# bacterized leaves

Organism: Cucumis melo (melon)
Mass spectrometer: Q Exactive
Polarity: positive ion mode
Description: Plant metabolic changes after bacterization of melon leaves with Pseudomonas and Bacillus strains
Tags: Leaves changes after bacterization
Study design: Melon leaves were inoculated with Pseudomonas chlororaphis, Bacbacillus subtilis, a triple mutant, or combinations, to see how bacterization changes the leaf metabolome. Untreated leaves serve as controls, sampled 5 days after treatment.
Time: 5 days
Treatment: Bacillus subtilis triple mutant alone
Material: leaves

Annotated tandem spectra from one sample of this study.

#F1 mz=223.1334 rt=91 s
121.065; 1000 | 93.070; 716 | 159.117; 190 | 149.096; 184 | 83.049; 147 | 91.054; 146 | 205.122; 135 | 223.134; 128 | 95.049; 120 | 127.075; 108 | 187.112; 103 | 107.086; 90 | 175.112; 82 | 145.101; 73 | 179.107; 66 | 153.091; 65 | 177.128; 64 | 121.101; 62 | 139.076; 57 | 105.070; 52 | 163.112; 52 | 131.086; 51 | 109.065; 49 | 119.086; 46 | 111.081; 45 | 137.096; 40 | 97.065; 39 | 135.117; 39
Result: Fragments: 205.122 C13H17O2+, 159.117 C12H15+, 121.065 C8H9O+, 93.070 C7H9+, 91.054 C7H7+, 83.049 C5H7O+. Level 3: related to the [M+H-H2O]+ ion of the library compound, CC(=O)CCCCC(=O)CCCCC(=O)O, with +C (+12.0000 Da). Ion formula C13H19O3+. The formula is firmer than the structure.

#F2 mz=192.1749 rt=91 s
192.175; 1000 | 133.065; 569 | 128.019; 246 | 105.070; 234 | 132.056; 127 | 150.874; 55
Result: Unknown.

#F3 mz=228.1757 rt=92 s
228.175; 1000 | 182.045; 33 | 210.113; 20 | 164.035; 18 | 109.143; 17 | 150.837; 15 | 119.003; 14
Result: Not annotated.

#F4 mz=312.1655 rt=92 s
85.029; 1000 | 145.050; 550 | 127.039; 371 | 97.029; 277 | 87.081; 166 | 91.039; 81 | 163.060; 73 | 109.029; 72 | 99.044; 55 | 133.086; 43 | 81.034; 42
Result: Assigned ions: 145.050 C6H9O4+, 127.039 C6H7O3+, 97.029 C5H5O2+, 85.029 C4H5O2+. Ion C12H26NO8+, likely [M+NH4]+ of C12H22O8; structure open. Confidence 1.00.

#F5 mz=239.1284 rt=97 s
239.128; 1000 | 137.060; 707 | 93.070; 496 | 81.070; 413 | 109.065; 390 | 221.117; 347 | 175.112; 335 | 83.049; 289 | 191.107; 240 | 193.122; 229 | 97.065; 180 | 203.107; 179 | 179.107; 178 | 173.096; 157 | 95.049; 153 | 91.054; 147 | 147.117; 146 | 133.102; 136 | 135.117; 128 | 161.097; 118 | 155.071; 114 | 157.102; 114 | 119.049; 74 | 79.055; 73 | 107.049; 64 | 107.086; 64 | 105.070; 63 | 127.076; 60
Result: Fragment formulas: 221.117 C13H17O3+, 175.112 C12H15O+, 137.060 C8H9O2+, 109.065 C7H9O+, 93.070 C7H9+, 81.070 C6H9+. Ion C13H19O4+, likely [M+H]+ of C13H18O4; structure open. Confidence 0.76.

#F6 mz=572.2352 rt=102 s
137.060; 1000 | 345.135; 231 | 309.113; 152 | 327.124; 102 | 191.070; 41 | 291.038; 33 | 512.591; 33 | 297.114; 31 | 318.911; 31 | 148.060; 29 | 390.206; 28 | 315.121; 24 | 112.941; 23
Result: Main product ions: 345.135 C19H21O6+, 309.113 C19H17O4+, 137.060 C8H9O2+. Ion C26H38NO13+, likely [M+NH4]+ of C26H34O13; structure open. Confidence 0.98.
Possible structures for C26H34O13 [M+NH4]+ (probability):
  COc1cc(C2OCC(O)(Cc3ccc(OC4OC(CO)C(O)C(O)C4O)c(OC)c3)C2(O)CO)ccc1O 0.06
  COc1cc(CC2(O)COC(c3ccc(OC4OC(CO)C(O)C(O)C4O)c(OC)c3)C2(O)CO)ccc1O 0.04
  not listed 0.90

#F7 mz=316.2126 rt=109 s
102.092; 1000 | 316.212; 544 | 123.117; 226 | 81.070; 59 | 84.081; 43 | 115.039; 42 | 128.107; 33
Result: Fragment formulas: 123.117 C9H15+, 115.039 C5H7O3+, 102.092 C5H12NO+, 84.081 C5H10N+, 81.070 C6H9+. Ion C16H30NO5+, likely [M+H]+ of C16H29NO5; structure open. Confidence 0.91.
Possible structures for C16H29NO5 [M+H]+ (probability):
  COC(=O)CCC(=O)OCCN1C(C)(C)CC(O)CC1(C)C 0.11
  CC1(C)CC(OC(=O)CCCC(=O)O)CC(C)(C)N1CCO (in silico) 0.03
  COC(=O)CCC(=O)OC1CC(C)(C)N(CCO)C(C)(C)C1 (in silico) 0.03
  not listed 0.83

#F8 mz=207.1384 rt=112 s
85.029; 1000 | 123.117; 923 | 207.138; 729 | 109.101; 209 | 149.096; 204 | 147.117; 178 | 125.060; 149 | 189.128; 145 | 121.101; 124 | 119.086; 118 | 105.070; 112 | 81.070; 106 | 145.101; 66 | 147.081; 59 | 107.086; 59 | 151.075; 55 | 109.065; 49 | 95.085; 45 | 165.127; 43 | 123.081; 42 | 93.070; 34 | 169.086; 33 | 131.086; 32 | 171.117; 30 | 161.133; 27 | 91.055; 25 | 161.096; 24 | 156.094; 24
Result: Main product ions: 149.096 C10H13O+, 147.117 C11H15+, 125.060 C7H9O2+, 123.117 C9H15+, 109.101 C8H13+, 85.029 C4H5O2+. Composition C13H19O2+; not identified further. Confidence 0.99.
